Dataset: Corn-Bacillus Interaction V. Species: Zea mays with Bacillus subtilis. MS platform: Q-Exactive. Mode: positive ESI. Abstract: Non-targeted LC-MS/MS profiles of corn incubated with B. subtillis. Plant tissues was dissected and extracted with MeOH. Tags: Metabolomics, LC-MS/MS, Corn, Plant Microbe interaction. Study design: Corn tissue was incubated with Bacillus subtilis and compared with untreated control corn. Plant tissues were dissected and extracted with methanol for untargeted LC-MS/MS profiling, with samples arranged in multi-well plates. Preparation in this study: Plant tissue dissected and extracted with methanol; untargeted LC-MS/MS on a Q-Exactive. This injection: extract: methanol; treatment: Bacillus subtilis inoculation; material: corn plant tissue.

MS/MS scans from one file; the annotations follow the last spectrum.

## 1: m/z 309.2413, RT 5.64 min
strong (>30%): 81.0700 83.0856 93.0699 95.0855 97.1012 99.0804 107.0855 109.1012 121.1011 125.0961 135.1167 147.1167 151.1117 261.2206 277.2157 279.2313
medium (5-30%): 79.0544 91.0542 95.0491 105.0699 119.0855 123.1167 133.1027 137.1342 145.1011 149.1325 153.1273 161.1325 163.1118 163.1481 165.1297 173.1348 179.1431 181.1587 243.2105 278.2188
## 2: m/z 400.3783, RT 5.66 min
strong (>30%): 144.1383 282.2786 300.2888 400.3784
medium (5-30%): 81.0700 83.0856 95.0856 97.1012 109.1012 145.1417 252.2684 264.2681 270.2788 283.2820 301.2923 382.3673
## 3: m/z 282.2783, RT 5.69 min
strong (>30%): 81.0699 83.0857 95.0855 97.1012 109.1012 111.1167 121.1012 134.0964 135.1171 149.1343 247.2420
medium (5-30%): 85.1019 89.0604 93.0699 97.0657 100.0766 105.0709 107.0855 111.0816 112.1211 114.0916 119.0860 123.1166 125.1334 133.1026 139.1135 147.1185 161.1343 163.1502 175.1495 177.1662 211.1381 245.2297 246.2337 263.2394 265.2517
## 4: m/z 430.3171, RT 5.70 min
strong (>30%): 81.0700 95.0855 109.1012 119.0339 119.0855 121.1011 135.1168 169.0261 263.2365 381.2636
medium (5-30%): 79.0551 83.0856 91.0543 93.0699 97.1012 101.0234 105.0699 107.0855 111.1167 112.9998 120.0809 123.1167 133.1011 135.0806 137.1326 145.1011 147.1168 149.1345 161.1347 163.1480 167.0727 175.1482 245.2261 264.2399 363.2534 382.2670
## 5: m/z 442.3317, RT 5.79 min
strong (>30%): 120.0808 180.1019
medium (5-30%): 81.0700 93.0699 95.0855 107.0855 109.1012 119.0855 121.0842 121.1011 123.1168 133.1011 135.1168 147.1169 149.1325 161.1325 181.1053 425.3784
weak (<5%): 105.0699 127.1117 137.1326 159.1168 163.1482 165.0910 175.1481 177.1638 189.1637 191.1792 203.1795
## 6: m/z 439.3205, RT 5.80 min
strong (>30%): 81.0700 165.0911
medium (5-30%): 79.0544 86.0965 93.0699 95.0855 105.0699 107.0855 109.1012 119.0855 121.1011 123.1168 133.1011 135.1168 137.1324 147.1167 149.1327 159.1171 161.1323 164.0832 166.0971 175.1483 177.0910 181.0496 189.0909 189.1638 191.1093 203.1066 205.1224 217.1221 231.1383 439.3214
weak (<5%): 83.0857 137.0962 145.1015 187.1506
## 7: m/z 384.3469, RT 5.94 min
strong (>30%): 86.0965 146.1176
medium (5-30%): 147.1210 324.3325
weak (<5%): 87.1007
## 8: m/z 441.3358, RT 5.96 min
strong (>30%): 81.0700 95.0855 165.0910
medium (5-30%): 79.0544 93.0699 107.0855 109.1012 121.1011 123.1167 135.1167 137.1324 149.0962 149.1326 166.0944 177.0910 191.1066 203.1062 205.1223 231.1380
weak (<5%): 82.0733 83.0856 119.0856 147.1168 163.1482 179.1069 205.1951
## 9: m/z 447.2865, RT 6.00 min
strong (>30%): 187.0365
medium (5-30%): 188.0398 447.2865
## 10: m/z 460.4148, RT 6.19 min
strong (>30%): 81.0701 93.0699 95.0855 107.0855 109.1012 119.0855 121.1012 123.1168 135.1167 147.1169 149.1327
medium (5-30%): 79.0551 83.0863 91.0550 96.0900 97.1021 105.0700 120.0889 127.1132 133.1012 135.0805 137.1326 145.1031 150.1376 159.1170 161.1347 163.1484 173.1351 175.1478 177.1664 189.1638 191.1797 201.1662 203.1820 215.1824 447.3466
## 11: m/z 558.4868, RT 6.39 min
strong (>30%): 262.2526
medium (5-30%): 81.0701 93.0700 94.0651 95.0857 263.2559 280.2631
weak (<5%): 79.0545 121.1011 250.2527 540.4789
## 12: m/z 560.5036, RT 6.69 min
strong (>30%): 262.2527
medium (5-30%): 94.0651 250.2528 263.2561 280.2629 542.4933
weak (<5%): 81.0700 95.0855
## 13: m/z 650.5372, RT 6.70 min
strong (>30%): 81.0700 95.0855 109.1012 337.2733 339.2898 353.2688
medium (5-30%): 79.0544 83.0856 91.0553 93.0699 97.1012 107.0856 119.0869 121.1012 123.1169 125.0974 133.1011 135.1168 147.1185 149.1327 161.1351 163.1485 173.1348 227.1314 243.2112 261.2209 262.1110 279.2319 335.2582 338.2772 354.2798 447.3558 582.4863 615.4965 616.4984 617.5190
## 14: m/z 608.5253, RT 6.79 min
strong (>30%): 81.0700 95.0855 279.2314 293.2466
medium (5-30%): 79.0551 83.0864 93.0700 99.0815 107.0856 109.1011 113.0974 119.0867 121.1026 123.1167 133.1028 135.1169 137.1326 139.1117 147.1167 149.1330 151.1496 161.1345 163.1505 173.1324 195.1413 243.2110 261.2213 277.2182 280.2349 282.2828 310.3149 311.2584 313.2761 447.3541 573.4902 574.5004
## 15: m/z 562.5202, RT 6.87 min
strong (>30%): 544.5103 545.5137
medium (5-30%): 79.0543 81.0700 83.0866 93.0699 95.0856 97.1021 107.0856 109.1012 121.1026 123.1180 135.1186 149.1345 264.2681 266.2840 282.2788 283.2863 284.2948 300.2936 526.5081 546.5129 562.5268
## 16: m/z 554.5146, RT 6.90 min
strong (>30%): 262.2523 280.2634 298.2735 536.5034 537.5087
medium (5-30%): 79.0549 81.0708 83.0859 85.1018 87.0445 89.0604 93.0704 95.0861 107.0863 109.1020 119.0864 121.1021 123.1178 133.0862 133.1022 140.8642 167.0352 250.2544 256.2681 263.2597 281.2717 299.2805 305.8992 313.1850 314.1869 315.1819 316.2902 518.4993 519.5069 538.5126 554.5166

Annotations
1 (309.2413): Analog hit: FA 18:1;O2 | [M+H-H2O]+ | delta +12.0000 | +C. That gives C19H33O3+. The scaffold is a hypothesis.
Peaks: 279.2313: C18H31O2+ loss of CH2O | 261.2206: C18H29O+ loss of CH4O2 | 243.2105: C18H27+ loss of CH6O3 | 181.1587: C12H21O+ loss of C7H12O2 | 179.1431: C12H19O+ loss of C7H14O2 | 163.1481: C12H19+ loss of C7H14O3 | 163.1118: C11H15O+ loss of C8H18O2 | 161.1325: C12H17+ loss of C7H16O3 | 153.1273: C10H17O+ loss of C9H16O2 | 151.1117: C10H15O+ loss of C9H18O2 | 149.1325: C11H17+ loss of C8H16O3 | 147.1167: C11H15+ loss of C8H18O3 | 145.1011: C11H13+ loss of C8H20O3 | 135.1167: C10H15+ loss of C9H18O3 | 125.0961: C8H13O+ loss of C11H20O2 | 123.1167: C9H15+ loss of C10H18O3 | 121.1011: C9H13+ loss of C10H20O3 | 119.0855: C9H11+ loss of C10H22O3 | 109.1012: C8H13+ | 107.0855: C8H11+ | 105.0699: C8H9+ | 99.0804: C6H11O+ | 97.1012: C7H13+ | 95.0855: C7H11+ | 93.0699: C7H9+ | 91.0542: C7H7+ | 83.0856: C6H11+ | 81.0700: C6H9+ | 79.0544: C6H7+
2 (400.3783): Ion C24H50NO3+, likely [M+H]+ of C24H49NO3; structure open. Confidence 0.80.
Peaks: 400.3784: precursor | 382.3673: C24H48NO2+ loss of H2O | 300.2888: C18H38NO2+ loss of C6H12O | 282.2786: C18H36NO+ loss of C6H14O2 | 270.2788: C17H36NO+ loss of C7H14O2 | 252.2684: C17H34N+ loss of C7H16O3 | 144.1383: C8H18NO+ | 109.1012: C8H13+ | 97.1012: C7H13+ | 95.0856: C7H11+ | 83.0856: C6H11+ | 81.0700: C6H9+
3 (282.2783): Level 3: C18H35NO | [M+H]+ | FA 18:1 amide or isomer. Possibly an in-source product of 2.
Peaks: 265.2517: C18H33O+ loss of NH3 | 247.2420: C18H31+ loss of H2O + NH3 | 135.1171: C10H15+ loss of C8H21NO | 123.1166: C9H15+ loss of C9H21NO | 121.1012: C9H13+ loss of C9H23NO | 114.0916: C6H12NO+ loss of C12H24 | 111.1167: C8H15+ loss of C10H21NO | 109.1012: C8H13+ loss of C10H23NO | 107.0855: C8H11+ loss of C10H25NO | 100.0766: C5H10NO+ loss of C13H26 | 97.1012: C7H13+ loss of C11H23NO | 95.0855: C7H11+ loss of C11H25NO | 93.0699: C7H9+ loss of C11H27NO | 85.1019: C6H13+ loss of C12H23NO | 83.0857: C6H11+ loss of C12H25NO | 81.0699: C6H9+
4 (430.3171): Ion C23H44NO6+, likely [M+NH4]+ of C23H40O6; structure open.
Peaks: 381.2636: C22H37O5+ loss of CH7NO | 363.2534: C22H35O4+ loss of CH9NO2 | 263.2365: C18H31O+ loss of C5H13NO5 | 175.1482: C13H19+ | 163.1480: C12H19+ | 147.1168: C11H15+ | 145.1011: C11H13+ | 137.1326: C10H17+ | 135.1168: C10H15+ | 135.0806: C9H11O+ | 133.1011: C10H13+ | 123.1167: C9H15+ | 121.1011: C9H13+ | 119.0855: C9H11+ | 119.0339: C4H7O4+ | 111.1167: C8H15+ | 109.1012: C8H13+ | 107.0855: C8H11+ | 105.0699: C8H9+ | 101.0234: C4H5O3+ | 97.1012: C7H13+ | 95.0855: C7H11+ | 93.0699: C7H9+ | 91.0543: C7H7+ | 83.0856: C6H11+ | 81.0700: C6H9+ | 79.0551: C6H7+
Structure candidates for C23H40O6 [M+NH4]+, most likely first: 0.12 COC(=O)CCCCCCCC=CCCCCCCCCOC(=O)CCC(=O)O (in silico) | 0.05 CCCCCC(OC(=O)CCCC(=O)O)C(O)CC=CCCCCCCCC=O | 0.83 none of these
5 (442.3317): Ion C28H44NO3+, likely [M+H]+ of C28H43NO3; structure open. Confidence 0.94.
Peaks: 203.1795: C15H23+ | 191.1792: C14H23+ | 189.1637: C14H21+ | 180.1019: C10H14NO2+ | 177.1638: C13H21+ | 175.1481: C13H19+ | 165.0910: C10H13O2+ | 163.1482: C12H19+ | 161.1325: C12H17+ | 159.1168: C12H15+ | 149.1325: C11H17+ | 147.1169: C11H15+ | 137.1326: C10H17+ | 135.1168: C10H15+ | 133.1011: C10H13+ | 127.1117: C8H15O+ | 123.1168: C9H15+ | 121.1011: C9H13+ | 120.0808: C8H10N+ | 119.0855: C9H11+ | 109.1012: C8H13+ | 107.0855: C8H11+ | 105.0699: C8H9+ | 95.0855: C7H11+ | 93.0699: C7H9+ | 81.0700: C6H9+
6 (439.3205): Ion formula C29H43O3+; adduct and structure open. Likely class: Prenol lipids.
Peaks: 439.3214: precursor | 231.1383: C15H19O2+ | 217.1221: C14H17O2+ | 205.1224: C13H17O2+ | 203.1066: C13H15O2+ | 189.1638: C14H21+ | 189.0909: C12H13O2+ | 177.0910: C11H13O2+ | 175.1483: C13H19+ | 165.0911: C10H13O2+ | 161.1323: C12H17+ | 159.1171: C12H15+ | 149.1327: C11H17+ | 147.1167: C11H15+ | 145.1015: C11H13+ | 137.1324: C10H17+ | 137.0962: C9H13O+ | 135.1168: C10H15+ | 133.1011: C10H13+ | 123.1168: C9H15+ | 121.1011: C9H13+ | 119.0855: C9H11+ | 109.1012: C8H13+ | 107.0855: C8H11+ | 105.0699: C8H9+ | 95.0855: C7H11+ | 93.0699: C7H9+ | 83.0857: C6H11+ | 81.0700: C6H9+ | 79.0544: C6H7+
Structure candidates, most likely first: 0.15 CC(=CCCC(C)=CCCC1(C)CCc2c(C)c(O)c(C)c(C)c2O1)CCC=C(CO)CO as [M+H-H2O]+ | 0.04 CC(=CCCC(C)=CCCC1(C)CCc2c(C)c(O)c(C)c(C)c2O1)CCC=C1COC1 as [M+H]+ | 0.04 CC(=CCCC(C)=CCCC(C)(O)CCc1c(C)c(O)c(C)c(C)c1O)CCC=C1COC1 as [M+H-H2O]+ | 0.77 none of these
7 (384.3469): Level 3: related to the [M+H]+ ion of Leu-C16:0, CCCCCCCCCCCCCCCC(=O)NC(CC(C)C)C(=O)O, with +CH2 (+14.0157 Da). So [M+H]+ of C23H45NO3. Suggests one more CH2 (methylated form or homolog).
Peaks: 146.1176: C7H16NO2+ | 86.0965: C5H12N+
8 (441.3358): Ion C29H45O3+, likely [M+H]+ of C29H44O3; structure open.
Peaks: 231.1380: C15H19O2+ | 205.1951: C15H25+ | 205.1223: C13H17O2+ | 203.1062: C13H15O2+ | 191.1066: C12H15O2+ | 179.1069: C11H15O2+ | 177.0910: C11H13O2+ | 165.0910: C10H13O2+ | 163.1482: C12H19+ | 149.1326: C11H17+ | 149.0962: C10H13O+ | 147.1168: C11H15+ | 137.1324: C10H17+ | 135.1167: C10H15+ | 123.1167: C9H15+ | 121.1011: C9H13+ | 119.0856: C9H11+ | 109.1012: C8H13+ | 107.0855: C8H11+ | 95.0855: C7H11+ | 93.0699: C7H9+ | 83.0856: C6H11+ | 81.0700: C6H9+ | 79.0544: C6H7+
Structure candidates for C29H44O3 [M+H]+, most likely first: 0.41 Vatiquinone, CC(C)=CCCC(C)=CCCC(C)=CCCC(C)(O)CCC1=C(C)C(=O)C(C)=C(C)C1=O | 0.13 13'-hydroxy-alpha-tocotrienol, CC(=CCCC(C)=CCCC(C)=CCCC1(C)CCc2c(C)c(O)c(C)c(C)c2O1)CO | 0.06 CC(C)=CCCC(C)=CCCC(C)=CCCC1(C)CCc2c(CO)c(O)c(C)c(C)c2O1 | 0.40 none of these
9 (447.2865): Ion C28H40NaO3+, likely [M+Na]+ of C28H40O3; structure open.
Peaks: 447.2865: precursor | 187.0365: C9H8NaO3+
10 (460.4148): Ion C30H54NO2+, likely [M+NH4]+ of C30H50O2; structure open.
Peaks: 191.1797: C14H23+ | 189.1638: C14H21+ | 175.1478: C13H19+ | 163.1484: C12H19+ | 159.1170: C12H15+ | 149.1327: C11H17+ | 147.1169: C11H15+ | 137.1326: C10H17+ | 135.1167: C10H15+ | 135.0805: C9H11O+ | 133.1012: C10H13+ | 123.1168: C9H15+ | 121.1012: C9H13+ | 119.0855: C9H11+ | 109.1012: C8H13+ | 107.0855: C8H11+ | 105.0700: C8H9+ | 97.1021: C7H13+ | 95.0855: C7H11+ | 93.0699: C7H9+ | 91.0550: C7H7+ | 83.0863: C6H11+ | 81.0701: C6H9+ | 79.0551: C6H7+
Structure candidates for C30H50O2 [M+NH4]+, most likely first: 0.20 diepoxysqualene, CC(=CCCC=C(C)CCC=C(C)CCC1OC1(C)C)CCC=C(C)CCC1OC1(C)C | 0.03 CC(=CCCC=C(C)CCC1OC1(C)C)CCC=C(C)CCC=C(C)CCC1OC1(C)C | 0.77 none of these
11 (558.4868): Ion C36H64NO3+, likely [M+H]+ of C36H63NO3; structure open. Confidence 0.96.
Peaks: 540.4789: C36H62NO2+ loss of H2O | 280.2631: C18H34NO+ | 262.2526: C18H32N+ | 250.2527: C17H32N+ | 121.1011: C9H13+ | 95.0857: C7H11+ | 94.0651: C6H8N+ | 93.0700: C7H9+ | 81.0701: C6H9+ | 79.0545: C6H7+
12 (560.5036): Ion C36H66NO3+, likely [M+H]+ of C36H65NO3; structure open.
Peaks: 542.4933: C36H64NO2+ loss of H2O | 280.2629: C18H34NO+ | 262.2527: C18H32N+ | 250.2528: C17H32N+ | 95.0855: C7H11+ | 94.0651: C6H8N+ | 81.0700: C6H9+
13 (650.5372): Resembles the [M+NH4]+ spectrum of DG 36:5 (m/z 632.5249); the precursor differs by +H2O. That gives C39H72NO6+. The formula is firmer than the structure.
Peaks: 615.4965: C39H67O5+ loss of H2O + NH3 | 353.2688: C21H37O4+ | 339.2898: C21H39O3+ | 337.2733: C21H37O3+ | 335.2582: C21H35O3+ | 279.2319: C18H31O2+ | 261.2209: C18H29O+ | 243.2112: C18H27+ | 163.1485: C12H19+ | 149.1327: C11H17+ | 135.1168: C10H15+ | 133.1011: C10H13+ | 123.1169: C9H15+ | 121.1012: C9H13+ | 109.1012: C8H13+ | 107.0856: C8H11+ | 97.1012: C7H13+ | 95.0855: C7H11+ | 93.0699: C7H9+
14 (608.5253): Ion C37H70NO5+, likely [M+NH4]+ of C37H66O5; structure open.
Peaks: 573.4902: C37H65O4+ loss of H2O + NH3 | 311.2584: C19H35O3+ | 293.2466: C19H33O2+ | 279.2314: C18H31O2+ | 261.2213: C18H29O+ | 243.2110: C18H27+ | 173.1324: C13H17+ | 149.1330: C11H17+ | 147.1167: C11H15+ | 139.1117: C9H15O+ | 137.1326: C10H17+ | 135.1169: C10H15+ | 123.1167: C9H15+ | 109.1011: C8H13+ | 107.0856: C8H11+ | 95.0855: C7H11+ | 93.0700: C7H9+ | 83.0864: C6H11+ | 81.0700: C6H9+ | 79.0551: C6H7+
15 (562.5202): Lipid Cer 36:3;O2 (C36H67NO3, [M+H]+); chains and positions are not fixed. Confidence 0.93.
Peaks: 544.5103: C36H66NO2+ loss of H2O | 284.2948: C18H38NO+ | 282.2788: C18H36NO+ | 266.2840: C18H36N+ | 264.2681: C18H34N+ | 109.1012: C8H13+ | 107.0856: C8H11+ | 97.1021: C7H13+ | 95.0856: C7H11+ | 93.0699: C7H9+ | 81.0700: C6H9+ | 79.0543: C6H7+
16 (554.5146): Ion C34H68NO4+, likely [M+H]+ of C34H67NO4; structure open. Confidence 0.95.
Peaks: 554.5166: precursor | 536.5034: C34H66NO3+ loss of H2O | 298.2735: C18H36NO2+ | 280.2634: C18H34NO+ | 262.2523: C18H32N+ | 123.1178: C9H15+ | 121.1021: C9H13+ | 119.0864: C9H11+ | 109.1020: C8H13+ | 107.0863: C8H11+ | 95.0861: C7H11+ | 93.0704: C7H9+ | 87.0445: C4H7O2+ | 85.1018: C6H13+ | 83.0859: C6H11+ | 81.0708: C6H9+ | 79.0549: C6H7+
